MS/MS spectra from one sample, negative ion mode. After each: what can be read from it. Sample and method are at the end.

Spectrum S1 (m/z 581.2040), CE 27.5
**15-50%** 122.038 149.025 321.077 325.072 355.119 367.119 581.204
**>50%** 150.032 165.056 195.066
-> Ion C31H33O11-, likely [M-H]- of C31H34O11; structure open. Likely class: 2-arylbenzofuran flavonoids. (p = 0.98).
Possible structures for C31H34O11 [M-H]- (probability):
  buddlenol A, COc1cc(C(O)C(CO)Oc2c(OC)cc(C3Oc4c(OC)cc(C=CC=O)cc4C3CO)cc2OC)ccc1O (0.44)
  none of these (0.56)
Peak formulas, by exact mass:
  581.204 C31H33O11- (precursor)
  367.119 C21H19O6-
  355.119 C20H19O6-
  325.072 C18H13O6-
  321.077 C19H13O5-
  195.066 C10H11O4-
  165.056 C9H9O3-
  150.032 C8H6O3-•
  149.025 C8H5O3-
  122.038 C7H6O2-•

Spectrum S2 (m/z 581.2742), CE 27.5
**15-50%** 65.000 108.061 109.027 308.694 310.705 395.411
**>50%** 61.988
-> Unknown.

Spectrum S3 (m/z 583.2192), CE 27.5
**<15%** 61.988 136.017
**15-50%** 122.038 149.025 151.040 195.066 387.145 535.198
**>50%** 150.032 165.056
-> Ion formula C31H35O11-; adduct and structure open. (p = 0.99).
Peak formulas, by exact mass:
  535.198 C30H31O9-
  387.145 C21H23O7-
  195.066 C10H11O4-
  165.056 C9H9O3-
  151.040 C8H7O3-
  150.032 C8H6O3-•
  149.025 C8H5O3-
  136.017 C7H4O3-•
  122.038 C7H6O2-•

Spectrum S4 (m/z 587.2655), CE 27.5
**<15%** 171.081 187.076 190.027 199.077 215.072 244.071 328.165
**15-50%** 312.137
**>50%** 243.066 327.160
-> No annotation.

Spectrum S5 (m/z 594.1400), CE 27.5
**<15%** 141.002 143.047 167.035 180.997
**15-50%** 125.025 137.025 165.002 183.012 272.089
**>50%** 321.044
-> Ion formula C25H28N3O12S-; adduct and structure open. (p = 0.99).
Peak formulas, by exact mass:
  321.044 C15H13O6S-
  272.089 C10H14N3O6-
  183.012 C8H7O3S-
  180.997 C8H5O3S-
  167.035 C8H7O4-
  165.002 C8H5O2S-
  143.047 C5H7N2O3-
  141.002 C6H5O2S-
  137.025 C7H5O3-
  125.025 C6H5O3-

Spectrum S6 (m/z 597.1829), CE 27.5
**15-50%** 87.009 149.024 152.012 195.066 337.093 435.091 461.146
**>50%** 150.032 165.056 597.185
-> Ion C27H33O15-, likely [M-H]- of C27H34O15; structure open. (p = 0.80).
Peak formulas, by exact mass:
  597.185 C27H33O15- (precursor)
  461.146 C23H25O10-
  337.093 C16H17O8-
  195.066 C10H11O4-
  165.056 C9H9O3-
  152.012 C7H4O4-•
  150.032 C8H6O3-•
  149.024 C8H5O3-
  87.009 C3H3O3-

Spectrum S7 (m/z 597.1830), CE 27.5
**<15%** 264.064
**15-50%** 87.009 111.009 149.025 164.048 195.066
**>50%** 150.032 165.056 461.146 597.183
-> Ion formula C27H33O15-; adduct and structure open. (p = 0.95).
Peak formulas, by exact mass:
  597.183 C27H33O15- (precursor)
  461.146 C23H25O10-
  264.064 C13H12O6-•
  195.066 C10H11O4-
  165.056 C9H9O3-
  164.048 C9H8O3-•
  150.032 C8H6O3-•
  149.025 C8H5O3-
  111.009 C5H3O3-
  87.009 C3H3O3-

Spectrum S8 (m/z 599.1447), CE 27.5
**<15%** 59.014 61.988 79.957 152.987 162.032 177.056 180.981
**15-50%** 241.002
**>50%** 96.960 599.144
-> Ion C26H31O14S-, likely [M-H]- of C26H32O14S; structure open. (p = 0.97).
Peak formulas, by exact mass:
  599.144 C26H31O14S- (precursor)
  241.002 C6H9O8S-
  177.056 C10H9O3-
  152.987 C3H5O5S-
  96.960 HO4S-

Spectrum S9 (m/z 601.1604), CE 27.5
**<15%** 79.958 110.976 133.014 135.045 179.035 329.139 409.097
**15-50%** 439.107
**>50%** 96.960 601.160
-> Ion C26H33O14S-, likely [M-H]- of C26H34O14S; structure open. (p = 0.95).
Possible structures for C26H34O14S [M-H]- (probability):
  COc1cc(C2OCC(Cc3ccc(OC4OC(CO)C(O)C(O)C4O)c(OC)c3)C2COS(=O)(=O)O)ccc1O (in silico) (0.10)
  COc1cc(C2Oc3c(OC)cc(CCCOS(=O)(=O)O)cc3C2CO)ccc1OC1OC(CO)C(O)C(O)C1O (in silico) (0.04)
  none of these (0.86)
Peak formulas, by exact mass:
  601.160 C26H33O14S- (precursor)
  439.107 C20H23O9S-
  409.097 C19H21O8S-
  179.035 C9H7O4-
  110.976 CH3O4S-
  96.960 HO4S-

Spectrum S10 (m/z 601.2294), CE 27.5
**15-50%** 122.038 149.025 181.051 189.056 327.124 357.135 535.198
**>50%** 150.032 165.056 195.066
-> Ion formula C31H37O12-; adduct and structure open. (p = 0.99).
Peak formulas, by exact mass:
  535.198 C30H31O9-
  357.135 C20H21O6-
  327.124 C19H19O5-
  195.066 C10H11O4-
  189.056 C11H9O3-
  181.051 C9H9O4-
  165.056 C9H9O3-
  150.032 C8H6O3-•
  149.025 C8H5O3-
  122.038 C7H6O2-•

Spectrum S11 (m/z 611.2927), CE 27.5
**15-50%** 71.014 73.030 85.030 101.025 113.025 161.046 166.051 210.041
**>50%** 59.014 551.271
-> Ion formula C27H47O15-; adduct and structure open. (p = 0.99).
Peak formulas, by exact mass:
  551.271 C25H43O13-
  161.046 C6H9O5-
  113.025 C5H5O3-
  101.025 C4H5O3-
  85.030 C4H5O2-
  73.030 C3H5O2-
  71.014 C3H3O2-
  59.014 C2H3O2-

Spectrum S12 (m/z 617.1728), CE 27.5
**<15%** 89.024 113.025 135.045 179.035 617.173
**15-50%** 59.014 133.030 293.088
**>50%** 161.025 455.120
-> Ion C26H33O17-, likely [M-H]- of C26H34O17; structure open. (p = 0.98).
Peak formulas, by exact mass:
  617.173 C26H33O17- (precursor)
  455.120 C20H23O12-
  293.088 C11H17O9-
  179.035 C9H7O4-
  161.025 C9H5O3-
  135.045 C8H7O2-
  133.030 C8H5O2-
  113.025 C5H5O3-
  89.024 C3H5O3-
  59.014 C2H3O2-

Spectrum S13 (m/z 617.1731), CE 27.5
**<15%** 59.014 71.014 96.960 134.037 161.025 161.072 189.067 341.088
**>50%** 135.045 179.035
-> Ion formula C26H33O17-; adduct and structure open. (p = 0.97).
Peak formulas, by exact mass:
  341.088 C15H17O9-
  179.035 C9H7O4-
  161.025 C9H5O3-
  135.045 C8H7O2-

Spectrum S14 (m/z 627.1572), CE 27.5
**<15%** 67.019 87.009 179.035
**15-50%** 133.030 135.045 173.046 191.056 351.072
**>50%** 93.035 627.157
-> Best ion formula, uncertain: C27H31O17-. (p = 0.63).
Peak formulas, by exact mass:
  627.157 C27H31O17- (precursor)
  351.072 C16H15O9-
  191.056 C7H11O6-
  179.035 C9H7O4-
  173.046 C7H9O5-
  135.045 C8H7O2-
  133.030 C8H5O2-
  93.035 C6H5O-
  87.009 C3H3O3-
  67.019 C4H3O-

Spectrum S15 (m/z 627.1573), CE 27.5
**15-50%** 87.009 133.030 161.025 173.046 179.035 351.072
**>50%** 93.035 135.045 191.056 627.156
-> Best ion formula, uncertain: C27H31O17-. (p = 0.63).
Peak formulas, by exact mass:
  627.156 C27H31O17- (precursor)
  351.072 C16H15O9-
  191.056 C7H11O6-
  179.035 C9H7O4-
  173.046 C7H9O5-
  161.025 C9H5O3-
  135.045 C8H7O2-
  133.030 C8H5O2-
  93.035 C6H5O-
  87.009 C3H3O3-

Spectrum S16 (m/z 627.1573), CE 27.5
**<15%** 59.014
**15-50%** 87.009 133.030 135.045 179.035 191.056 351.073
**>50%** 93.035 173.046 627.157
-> Best ion formula, uncertain: C27H31O17-. (p = 0.63).
Peak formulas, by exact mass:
  627.157 C27H31O17- (precursor)
  351.073 C16H15O9-
  191.056 C7H11O6-
  179.035 C9H7O4-
  173.046 C7H9O5-
  135.045 C8H7O2-
  133.030 C8H5O2-
  93.035 C6H5O-
  87.009 C3H3O3-
  59.014 C2H3O2-

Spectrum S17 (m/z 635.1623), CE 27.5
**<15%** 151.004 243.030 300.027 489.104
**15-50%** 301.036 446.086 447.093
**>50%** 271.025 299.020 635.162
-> Ion C29H31O16-, likely [M-H]- of C29H32O16; structure open. (p = 1.00).
Peak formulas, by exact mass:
  635.162 C29H31O16- (precursor)
  489.104 C23H21O12-
  447.093 C21H19O11-
  446.086 C21H18O11-•
  301.036 C15H9O7-
  300.027 C15H8O7-•
  243.030 C13H7O5-

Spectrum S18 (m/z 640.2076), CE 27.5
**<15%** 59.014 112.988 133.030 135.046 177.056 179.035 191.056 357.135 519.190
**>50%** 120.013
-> Unassigned.

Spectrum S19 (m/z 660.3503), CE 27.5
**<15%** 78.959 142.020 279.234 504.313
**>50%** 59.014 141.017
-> No annotation.

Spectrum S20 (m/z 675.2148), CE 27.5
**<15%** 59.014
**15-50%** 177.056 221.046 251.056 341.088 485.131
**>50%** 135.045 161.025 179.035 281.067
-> Ion formula C29H39O18-; adduct and structure open. (p = 0.94).
Peak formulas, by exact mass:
  485.131 C21H25O13-
  341.088 C15H17O9-
  281.067 C13H13O7-
  251.056 C12H11O6-
  221.046 C11H9O5-
  179.035 C9H7O4-
  177.056 C10H9O3-
  161.025 C9H5O3-
  135.045 C8H7O2-
  59.014 C2H3O2-

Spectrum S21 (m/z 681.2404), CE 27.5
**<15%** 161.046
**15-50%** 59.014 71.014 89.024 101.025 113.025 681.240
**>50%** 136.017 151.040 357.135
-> Ion C32H41O16-, likely [M-H]- of C32H42O16; structure open. (p = 0.96).
Possible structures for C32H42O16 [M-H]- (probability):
  Pinoresinol diglucoside, COc1cc(C2OCC3C(c4ccc(OC5OC(CO)C(O)C(O)C5O)c(OC)c4)OCC23)ccc1OC1OC(CO)C(O)C(O)C1O (0.20)
  COc1cc(C2OCC3C(c4ccc(OC5OC(CO)C(O)C(O)C5OC5OC(CO)C(O)C(O)C5O)c(OC)c4)OCC23)ccc1O (0.11)
  none of these (0.69)
Peak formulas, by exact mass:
  681.240 C32H41O16- (precursor)
  357.135 C20H21O6-
  161.046 C6H9O5-
  151.040 C8H7O3-
  136.017 C7H4O3-•
  113.025 C5H5O3-
  101.025 C4H5O3-
  89.024 C3H5O3-
  71.014 C3H3O2-
  59.014 C2H3O2-

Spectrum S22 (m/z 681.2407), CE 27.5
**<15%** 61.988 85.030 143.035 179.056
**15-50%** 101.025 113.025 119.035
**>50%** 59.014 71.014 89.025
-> Ion formula C32H41O16-; adduct and structure open. (p = 1.00).
Peak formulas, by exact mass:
  179.056 C6H11O6-
  143.035 C6H7O4-
  119.035 C4H7O4-
  113.025 C5H5O3-
  101.025 C4H5O3-
  89.025 C3H5O3-
  85.030 C4H5O2-
  71.014 C3H3O2-
  59.014 C2H3O2-

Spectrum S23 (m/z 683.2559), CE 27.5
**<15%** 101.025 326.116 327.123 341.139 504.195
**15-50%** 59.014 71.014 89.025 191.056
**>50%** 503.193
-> Ion C32H43O16-, likely [M-H]- of C32H44O16; structure open. (p = 0.99).
Peak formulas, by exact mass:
  503.193 C26H31O10-
  341.139 C20H21O5-
  327.123 C19H19O5-
  326.116 C19H18O5-•
  191.056 C7H11O6-
  101.025 C4H5O3-
  89.025 C3H5O3-
  71.014 C3H3O2-
  59.014 C2H3O2-

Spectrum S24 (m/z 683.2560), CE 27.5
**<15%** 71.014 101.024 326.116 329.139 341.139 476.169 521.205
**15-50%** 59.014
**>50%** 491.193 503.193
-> Ion C32H43O16-, likely [M-H]- of C32H44O16; structure open. (p = 1.00).
Peak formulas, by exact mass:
  521.205 C26H33O11-
  503.193 C26H31O10-
  491.193 C25H31O10-
  476.169 C24H28O10-•
  341.139 C20H21O5-
  329.139 C19H21O5-
  101.024 C4H5O3-
  71.014 C3H3O2-
  59.014 C2H3O2-

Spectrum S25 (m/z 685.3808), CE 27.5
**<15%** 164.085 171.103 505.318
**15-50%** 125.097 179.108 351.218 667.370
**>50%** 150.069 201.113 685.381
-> Ion C35H57O13-, likely [M-H]- of C35H58O13; structure open. (p = 0.96).
Peak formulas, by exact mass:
  685.381 C35H57O13- (precursor)
  667.370 C35H55O12-
  505.318 C29H45O7-
  351.218 C20H31O5-
  201.113 C10H17O4-
  179.108 C11H15O2-
  171.103 C9H15O3-
  164.085 C10H12O2-•
  150.069 C9H10O2-•
  125.097 C8H13O-

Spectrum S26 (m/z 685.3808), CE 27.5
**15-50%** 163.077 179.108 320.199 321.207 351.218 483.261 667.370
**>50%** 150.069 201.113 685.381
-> Ion formula C35H57O13-; adduct and structure open. (p = 0.96).
Peak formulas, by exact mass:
  685.381 C35H57O13- (precursor)
  667.370 C35H55O12-
  483.261 C25H39O9-
  351.218 C20H31O5-
  321.207 C19H29O4-
  320.199 C19H28O4-•
  201.113 C10H17O4-
  179.108 C11H15O2-
  163.077 C10H11O2-
  150.069 C9H10O2-•

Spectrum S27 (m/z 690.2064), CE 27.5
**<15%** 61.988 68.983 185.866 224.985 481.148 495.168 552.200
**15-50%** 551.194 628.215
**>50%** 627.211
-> No annotation.

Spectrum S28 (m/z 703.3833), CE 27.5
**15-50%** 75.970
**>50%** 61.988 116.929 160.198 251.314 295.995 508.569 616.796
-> Unassigned.

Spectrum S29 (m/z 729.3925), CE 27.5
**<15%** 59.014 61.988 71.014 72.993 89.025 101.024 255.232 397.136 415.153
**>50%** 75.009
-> Unassigned.

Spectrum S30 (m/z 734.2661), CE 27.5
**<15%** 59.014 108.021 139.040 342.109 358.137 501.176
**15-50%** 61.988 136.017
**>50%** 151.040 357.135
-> No confident match or formula.

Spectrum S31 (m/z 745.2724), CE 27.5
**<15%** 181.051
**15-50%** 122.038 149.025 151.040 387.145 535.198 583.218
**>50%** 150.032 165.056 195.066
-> Ion formula C37H45O16-; adduct and structure open. (p = 1.00).
Peak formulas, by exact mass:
  583.218 C31H35O11-
  535.198 C30H31O9-
  387.145 C21H23O7-
  195.066 C10H11O4-
  181.051 C9H9O4-
  165.056 C9H9O3-
  151.040 C8H7O3-
  150.032 C8H6O3-•
  149.025 C8H5O3-
  122.038 C7H6O2-•

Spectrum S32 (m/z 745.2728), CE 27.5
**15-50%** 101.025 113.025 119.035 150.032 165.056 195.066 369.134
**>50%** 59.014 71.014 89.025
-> Ion C37H45O16-, likely [M-H]- of C37H46O16; structure open. (p = 0.98).
Peak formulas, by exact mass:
  369.134 C21H21O6-
  195.066 C10H11O4-
  165.056 C9H9O3-
  150.032 C8H6O3-•
  119.035 C4H7O4-
  113.025 C5H5O3-
  101.025 C4H5O3-
  89.025 C3H5O3-
  71.014 C3H3O2-
  59.014 C2H3O2-

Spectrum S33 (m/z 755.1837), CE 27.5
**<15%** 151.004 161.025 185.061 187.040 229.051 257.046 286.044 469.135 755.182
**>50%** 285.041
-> Ion C36H35O18-, likely [M-H]- of C36H36O18; structure open. (p = 0.99).
Peak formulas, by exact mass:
  755.182 C36H35O18- (precursor)
  469.135 C21H25O12-
  285.041 C15H9O6-
  257.046 C14H9O5-
  229.051 C13H9O4-
  161.025 C9H5O3-

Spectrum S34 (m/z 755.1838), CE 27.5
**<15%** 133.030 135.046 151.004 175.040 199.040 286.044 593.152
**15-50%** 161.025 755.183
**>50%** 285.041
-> Ion C36H35O18-, likely [M-H]- of C36H36O18; structure open. (p = 0.97).
Peak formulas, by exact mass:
  755.183 C36H35O18- (precursor)
  593.152 C27H29O15-
  285.041 C15H9O6-
  161.025 C9H5O3-
  133.030 C8H5O2-

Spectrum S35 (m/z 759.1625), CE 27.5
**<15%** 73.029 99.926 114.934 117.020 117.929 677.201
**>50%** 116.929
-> Unassigned.

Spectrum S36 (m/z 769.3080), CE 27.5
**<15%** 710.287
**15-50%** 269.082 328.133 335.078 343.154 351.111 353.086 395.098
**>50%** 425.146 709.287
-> Not annotated.

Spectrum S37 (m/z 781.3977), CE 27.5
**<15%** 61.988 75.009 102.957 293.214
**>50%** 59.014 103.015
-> Unknown.

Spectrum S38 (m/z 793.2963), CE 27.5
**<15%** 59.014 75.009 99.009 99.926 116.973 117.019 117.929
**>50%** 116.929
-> Unassigned.

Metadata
Species named by the depositors: Clematis chinensis
Mass spectrometer: Q Exactive
Dataset: Reference metabolome of Clematis chinensis, several tissues, redundant spectra removed
